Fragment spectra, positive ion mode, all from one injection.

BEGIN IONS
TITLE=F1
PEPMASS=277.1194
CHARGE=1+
79.054 25 C6H7+
81.045 36 C4H5N2+
83.060 30 C4H7N2+
84.081 28 C5H10N+
91.054 29 C7H7+
103.054 90 C8H7+
107.049 52 C7H7O+
118.065 55 C8H8N+
120.081 44 C8H10N+
131.049 55 C9H7O+
168.081 295 C12H10N+
185.108 496 C12H13N2+ (loss of C2H4O4)
188.070 29 C11H10NO2+ (loss of C3H7NO2)
231.113 581 C13H15N2O2+ (loss of CH2O2)
277.119 999 precursor
END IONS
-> Likely formula C14H16N2O4 ([M+H]+, ion C14H17N2O4+). Class: Carboxylic acids and derivatives. (p = 0.95). RT 185 s.
Candidates for C14H16N2O4 [M+H]+, with the chance of each: N#CCCC(NC(Cc1ccccc1)C(=O)O)C(=O)O (in silico) (0.09); 2-(1-carboxyethylamino)-3-(1H-indol-3-yl)propanoic acid, CC(NC(Cc1c[nH]c2ccccc12)C(=O)O)C(=O)O (0.04); none of these (0.87)

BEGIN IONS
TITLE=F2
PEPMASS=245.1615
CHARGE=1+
70.065 44 C4H8N+
86.071 46 C3H8N3+
86.097 144 C5H12N+
91.054 44 C7H7+
114.066 999 C4H8N3O+
132.102 56 C6H14NO2+
156.011 41
174.022 57
185.038 45
245.161 254 precursor
END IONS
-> Likely formula C10H20N4O3 ([M+H]+, ion C10H21N4O3+). Class: Carboxylic acids and derivatives. (p = 0.96). RT 190 s.
Candidates for C10H20N4O3 [M+H]+, with the chance of each: CCC(C)C(NC(=O)CN(C)C(=N)N)C(=O)O (0.11); CC(C)CC(NC(=O)CN(C)C(=N)N)C(=O)O (0.10); none of these (0.79)

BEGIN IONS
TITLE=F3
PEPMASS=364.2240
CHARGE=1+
69.070 56 C5H9+
70.065 97 C4H8N+
72.081 45 C4H10N+
84.081 122 C5H10N+
86.097 38 C5H12N+
93.070 196 C7H9+
95.086 48 C7H11+
110.071 135 C5H8N3+
121.101 345 C9H13+
149.097 52 C10H13O+
167.107 461 C10H15O2+
263.103 72 C13H15N2O4+
263.332 41
318.219 106 C18H28N3O2+ (loss of CH2O2)
364.224 999 precursor
END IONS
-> Tentative composition C19H30N3O4+. (p = 0.72). RT 168 s.

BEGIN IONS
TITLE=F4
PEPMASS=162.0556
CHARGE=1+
79.054 7 C6H7+ (loss of C3HNO2)
89.039 16 C7H5+ (loss of C2H3NO2)
106.065 11 C7H8N+ (loss of C2O2)
107.049 7 C7H7O+ (loss of C2HNO)
116.050 162 C8H6N+ (loss of CH2O2)
134.060 132 C8H8NO+ (loss of CO)
144.045 142 C9H6NO+ (loss of H2O)
162.055 999 precursor
END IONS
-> Composition C9H8NO2+; not identified further. Class: Quinolines and derivatives. (p = 1.00). RT 188 s.

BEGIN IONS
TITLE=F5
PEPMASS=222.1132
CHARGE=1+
58.065 240 C3H8N+
91.054 171 C7H7+
107.049 50 C7H7O+
118.041 80
119.050 177 C8H7O+
134.060 999 C8H8NO+ (loss of C4H8O2)
135.044 105 C8H7O2+ (loss of C4H9NO)
158.096 40 C11H12N+ (loss of CH2O2 + H2O)
162.055 45 C9H8NO2+ (loss of C3H8O)
163.039 53 C9H7O3+ (loss of C3H9N)
176.107 178 C11H14NO+ (loss of CH2O2)
178.123 119 C11H16NO+ (loss of CO2)
204.078 196 C12H12O3+•
222.113 422 precursor
END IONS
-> Likely formula C12H15NO3 ([M+H]+, ion C12H16NO3+). (p = 0.86). RT 160 s.

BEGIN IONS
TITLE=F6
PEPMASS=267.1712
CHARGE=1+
55.055 45 C4H7+
70.065 51 C4H8N+
72.081 772 C4H10N+
74.060 173 C3H8NO+
84.081 78 C5H10N+
86.060 47 C4H8NO+
86.096 72 C5H12N+
95.061 60 C5H7N2+
96.045 45 C5H6NO+
112.087 80
120.081 84 C8H10N+
137.060 999 C8H9O2+
166.087 61 C9H12NO2+
179.071 162 C10H11O3+ (loss of C4H12N2)
221.129 40 C12H17N2O2+ (loss of C2H6O)
249.124 44
250.144 549 C14H20NO3+ (loss of NH3)
267.171 750 precursor
END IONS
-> Composition C14H23N2O3+; not identified further. Class: Phenols. (p = 1.00). RT 182 s.

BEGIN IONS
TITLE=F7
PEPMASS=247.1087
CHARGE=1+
70.065 73 C4H8N+
72.081 54 C4H10N+
74.024 61 C2H4NO2+
86.097 234
98.984 349
129.070 157 C10H9+
130.065 153 C9H8N+
132.081 131 C9H10N+
144.081 174 C10H10N+
146.060 115 C9H8NO+
156.081 999 C11H10N+ (loss of C2H5NO3)
160.076 87 C10H10NO+ (loss of C3H5NO2)
168.081 71 C12H10N+ (loss of CH5NO3)
170.060 104 C11H8NO+ (loss of C2H7NO2)
173.021 115
174.092 159 C11H12NO+ (loss of C2H3NO2)
184.076 80 C12H10NO+ (loss of CH5NO2)
188.070 116 C11H10NO2+ (loss of C2H5NO)
202.086 69 C12H12NO2+ (loss of CH3NO)
229.098 103 C13H13N2O2+ (loss of H2O)
230.082 232 C13H12NO3+ (loss of NH3)
247.106 254 precursor
END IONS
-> Likely formula C13H14N2O3 ([M+H]+, ion C13H15N2O3+). (p = 0.96). RT 197 s.
Candidates for C13H14N2O3 [M+H]+, with the chance of each: O=C(O)C1Cc2c([nH]c3ccccc23)C(CO)N1 (0.30); N-Acetyltryptophan, CC(=O)NC(Cc1c[nH]c2ccccc12)C(=O)O (0.04); none of these (0.66)

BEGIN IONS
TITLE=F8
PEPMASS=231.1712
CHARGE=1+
55.055 109 C4H7+
70.065 40 C4H8N+
72.081 999 C4H10N+
84.081 91 C5H10N+
86.097 582 C5H12N+
114.037 59
126.092 45
132.102 59 C6H14NO2+ (loss of C5H9NO)
190.051 72
231.169 93 precursor
END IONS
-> ValylIsoleucine, C11H22N2O3, [M+H]+, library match (level 2). SMILES CCC(C)C(NC(=O)C(N)C(C)C)C(=O)O A positional isomer or stereoisomer could give the same spectrum. Class: Carboxylic acids and derivatives. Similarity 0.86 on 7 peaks. RT 176 s.

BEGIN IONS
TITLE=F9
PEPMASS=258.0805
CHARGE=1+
61.011 133 C2H5S+
70.065 28 C4H8N+
84.081 43 C5H10N+
86.096 64 C5H12N+
87.026 101 C4H7S+
91.054 30 C7H7+
94.066 35 C6H8N+
115.050 41
126.055 231 C6H8NO2+
133.032 171 C5H9O2S+
137.047 28
138.055 28 C7H8NO2+
152.071 33 C8H10NO2+
164.071 620 C9H10NO2+ (loss of C2H6O2S)
165.079 49
177.055 56 C10H9O3+ (loss of CH7NOS)
195.066 37 C10H11O4+ (loss of CH5NS)
205.050 45
210.077 44 C10H12NO4+ (loss of CH4S)
212.074 97 C10H14NO2S+ (loss of CH2O2)
223.060 40
258.080 999 precursor
END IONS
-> Likely formula C11H15NO4S ([M+H]+, ion C11H16NO4S+). Class: Carboxylic acids and derivatives. (p = 0.96). RT 195 s.
Candidates for C11H15NO4S [M+H]+, with the chance of each: CSCCC(C(=O)O)n1ccc(=O)c(O)c1C (0.18); CSCCC(C(=O)O)n1c(C)cc(O)cc1=O (0.07); CSCCC(Nc1cc(O)cc(O)c1)C(=O)O (in silico) (0.04); none of these (0.71)

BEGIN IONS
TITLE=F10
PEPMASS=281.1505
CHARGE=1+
57.034 37 C3H5O+
69.034 36 C4H5O+
69.070 40 C5H9+
70.065 58 C4H8N+
84.081 92 C5H10N+
86.097 155 C5H12N+
88.076 56 C4H10NO+
96.045 72 C5H6NO+
120.081 150 C8H10N+
137.060 82 C8H9O2+
147.092 630 C9H11N2+
166.087 42 C9H12NO2+
235.108 37 C12H15N2O3+ (loss of C2H6O)
235.144 27 C13H19N2O2+ (loss of CH2O2)
281.150 999 precursor
END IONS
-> Tentative composition C14H21N2O4+. (p = 0.76). RT 194 s.
Candidates for C14H20N2O4 [M+H]+, with the chance of each: Cc1cc2ncn(CC(O)C(O)C(O)CO)c2cc1C (in silico) (0.13); none of these (0.87)

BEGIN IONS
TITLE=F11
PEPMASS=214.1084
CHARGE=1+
55.055 61 C4H7+
67.054 100 C5H7+
70.065 224 C4H8N+
71.049 74 C4H7O+
76.104 55
94.065 250 C6H8N+
98.060 276 C5H8NO+
99.044 143 C5H7O2+
108.081 101 C7H10N+
110.060 185 C6H8NO+
116.071 165 C5H10NO2+ (loss of C5H6O2)
122.060 689 C7H8NO+ (loss of C3H8O3)
128.071 71 C6H10NO2+ (loss of C4H6O2)
136.076 433 C8H10NO+ (loss of C2H6O3)
140.071 999 C7H10NO2+ (loss of C3H6O2)
150.092 76 C9H12NO+ (loss of CH2O2 + H2O)
154.087 268 C8H12NO2+ (loss of C2H4O2)
164.070 87 C9H10NO2+ (loss of CH6O2)
168.102 222 C9H14NO2+ (loss of CH2O2)
182.081 373 C9H12NO3+ (loss of CH4O)
196.097 252 C10H14NO3+ (loss of H2O)
214.107 896 precursor
END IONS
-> Composition C10H16NO4+; not identified further. (p = 1.00). RT 194 s.

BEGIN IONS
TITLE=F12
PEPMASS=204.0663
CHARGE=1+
86.096 52
103.054 66 C8H7+
130.065 141 C9H8N+ (loss of C2H2O3)
158.060 216 C10H8NO+ (loss of CH2O2)
176.071 999 C10H10NO2+ (loss of CO)
204.066 592 precursor
END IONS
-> Likely formula C11H9NO3 ([M+H]+, ion C11H10NO3+). Class: Quinolines and derivatives. (p = 0.99). RT 173 s.

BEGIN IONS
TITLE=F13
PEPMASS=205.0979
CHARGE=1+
55.935 61
118.065 343 C8H8N+ (piece *c1c[nH]c2ccccc12)
120.081 43
132.081 79 C9H10N+ (piece *Cc1c[nH]c2ccccc12)
142.065 57 C10H8N+ (loss of CH5NO2)
143.073 52
144.081 183 C10H10N+ (loss of CH3NO2)
146.060 913 C9H8NO+ (loss of C2H5NO)
149.024 151
159.092 104 C10H11N2+ tryptophan immonium
170.060 67 C11H8NO+ (loss of H2O + NH3)
177.074 73
181.951 52
188.071 999 C11H10NO2+ (loss of NH3)
END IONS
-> Tryptophan, C11H12N2O2, [M+H]+, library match (level 2). SMILES NC(Cc1c[nH]c2ccccc12)C(=O)O. Class: Indoles and derivatives. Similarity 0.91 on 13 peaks. RT 162 s.

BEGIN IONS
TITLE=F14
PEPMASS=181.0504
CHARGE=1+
79.054 356 C6H7+
83.049 55
95.049 66 C6H7O+ (loss of C3H2O3)
107.049 976 C7H7O+ (loss of C2H2O3)
111.044 108 C6H7O2+ (loss of C3H2O2)
120.081 59
121.084 152
135.044 999 C8H7O2+ (loss of CH2O2)
139.039 89 C7H7O3+ (loss of C2H2O)
153.054 56 C8H9O3+ (loss of CO)
END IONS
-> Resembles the [M+H-H2O]+ spectrum of Tropic acid (O=C(O)C(CO)c1ccccc1, m/z 149.0597); the precursor differs by +O2. 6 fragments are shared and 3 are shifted. That gives C9H9O4+. Probably two more oxygens; the site is not known. The formula is firmer than the structure. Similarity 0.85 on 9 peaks. RT 194 s.

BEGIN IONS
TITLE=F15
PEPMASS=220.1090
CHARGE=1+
119.061 30 C7H7N2+
120.081 24 C8H10N+
132.056 46 C7H6N3+ (loss of C4H8O2)
133.064 50
133.076 27 C8H9N2+ (loss of C3H5NO2)
134.072 24 C7H8N3+ (loss of C4H6O2)
147.092 250 C9H11N2+ (loss of C2H3NO2)
150.066 25 C7H8N3O+ (loss of C4H6O)
159.079 54
174.103 548 C10H12N3+ (loss of CH2O2)
192.114 520 C10H14N3O+ (loss of CO)
220.109 999 precursor
END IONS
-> Likely formula C11H13N3O2 ([M+H]+, ion C11H14N3O2+). (p = 0.99). RT 193 s.

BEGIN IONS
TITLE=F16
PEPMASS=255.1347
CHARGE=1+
57.070 56 C4H9+
69.070 65 C5H9+
70.065 73 C4H8N+
80.050 60 C5H6N+
84.081 692 C5H10N+
86.097 64 C5H12N+
95.049 84 C6H7O+
105.034 922 C7H5O+
126.055 79 C6H8NO2+
130.087 100 C6H12NO2+
134.097 999 C9H12N+
146.097 198 C10H12N+
148.112 102 C10H14N+
177.055 108 C10H9O3+ (loss of C2H10N2O)
191.118 111 C11H15N2O+ (loss of CH2O2 + H2O)
192.102 238 C11H14NO2+ (loss of CH5NO2)
194.073 90
197.129 189 C10H17N2O2+ (loss of C2H2O2)
209.097 759
209.128 395 C11H17N2O2+ (loss of CH2O2)
237.124 84 C12H17N2O3+ (loss of H2O)
255.134 677 precursor
END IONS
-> Likely formula C12H18N2O4 ([M+H]+, ion C12H19N2O4+). Class: Carboxylic acids and derivatives. (p = 0.97). RT 173 s.

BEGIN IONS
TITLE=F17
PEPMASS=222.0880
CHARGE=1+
58.065 189 C3H8N+
91.054 183 C7H7+
107.049 44 C7H7O+
118.042 76
119.049 209 C8H7O+
119.073 71
134.060 999 C8H8NO+ (loss of C2H4N2O2)
135.044 136 C8H7O2+ (loss of C2H5N3O)
158.097 80
162.056 41 C9H8NO2+ (loss of CH4N2O)
163.039 68 C9H7O3+ (loss of CH5N3)
176.107 290
178.123 132
204.077 198 C10H10N3O2+ (loss of H2O)
222.088 521 precursor
END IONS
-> Likely formula C10H11N3O3 ([M+H]+, ion C10H12N3O3+). (p = 0.86). RT 158 s.

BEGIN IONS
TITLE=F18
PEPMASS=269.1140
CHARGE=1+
67.054 151 C5H7+
70.065 419 C4H8N+
82.065 603 C5H8N+
84.081 999 C5H10N+
86.060 274 C4H8NO+
110.097 370 C7H12N+
123.044 165 C7H7O2+
128.071 160 C6H10NO2+
130.086 110 C6H12NO2+
134.097 684 C9H12N+
136.076 932 C8H10NO+
163.087 321 C9H11N2O+
164.108 194 C10H14NO+
178.087 439 C10H12NO2+ (loss of C2H5NO3)
181.098 938 C9H13N2O2+ (loss of C3H4O3)
197.129 146 C10H17N2O2+ (loss of C2O3)
205.098 397 C11H13N2O2+ (loss of CH2O2 + H2O)
209.129 215
223.108 165 C11H15N2O3+ (loss of CH2O2)
227.102 356 C10H15N2O4+ (loss of C2H2O)
241.119 156 C11H17N2O4+ (loss of CO)
269.114 223 precursor
END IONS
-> Likely formula C12H16N2O5 ([M+H]+, ion C12H17N2O5+). (p = 0.75). RT 192 s.

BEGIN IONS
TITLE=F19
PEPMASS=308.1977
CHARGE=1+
60.045 46 C2H6NO+
67.054 73 C5H7+
70.065 37 C4H8N+
84.081 651 C5H10N+
85.065 80 C5H9O+
86.096 74 C5H12N+
102.091 38 C5H12NO+
126.092 93 C7H12NO+
130.087 185 C6H12NO2+
137.108 241 C8H13N2+
221.165 27 C13H21N2O+ (loss of C3H5NO2)
308.197 999 precursor
END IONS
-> Composition C16H26N3O3+; not identified further. Class: Carboxylic acids and derivatives. (p = 1.00). RT 177 s.
Candidates for C16H25N3O3 [M+H]+, with the chance of each: CC(=O)NC(CCCCn1c(C)nc2c1CCCC2)C(=O)O (in silico) (0.09); CC(=O)NC(CCCCn1ccnc1C1CCCC1)C(=O)O (in silico) (0.04); none of these (0.87)

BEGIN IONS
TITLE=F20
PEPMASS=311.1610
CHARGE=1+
60.045 33 C2H6NO+
67.054 44 C5H7+
69.070 30 C5H9+
84.081 499 C5H10N+
85.065 44 C5H9O+
86.097 92 C5H12N+
110.097 21 C7H12N+
125.047 85 C6H7NO2+•
126.092 51 C7H12NO+
130.087 122 C6H12NO2+
140.071 316 C7H10NO2+
154.086 33 C8H12NO2+
224.129 28 C12H18NO3+ (loss of C3H5NO2)
269.150 45 C13H21N2O4+ (loss of C2H2O)
311.160 999 precursor
END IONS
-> Likely formula C15H22N2O5 ([M+H]+, ion C15H23N2O5+). Class: Carboxylic acids and derivatives. (p = 0.98). RT 178 s.
Candidates for C15H22N2O5 [M+H]+, with the chance of each: COc1cn(CCCCC(NC(C)=O)C(=O)O)c(C)cc1=O (in silico) (0.07); CCc1c(O)c(=O)ccn1CCCCC(NC(C)=O)C(=O)O (in silico) (0.03); none of these (0.90)

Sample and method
Organism: Mus musculus
MS platform: Q Exactive
Sample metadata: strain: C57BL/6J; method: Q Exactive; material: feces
Project: Hyperglycemic Gut Antibiotic Resilience
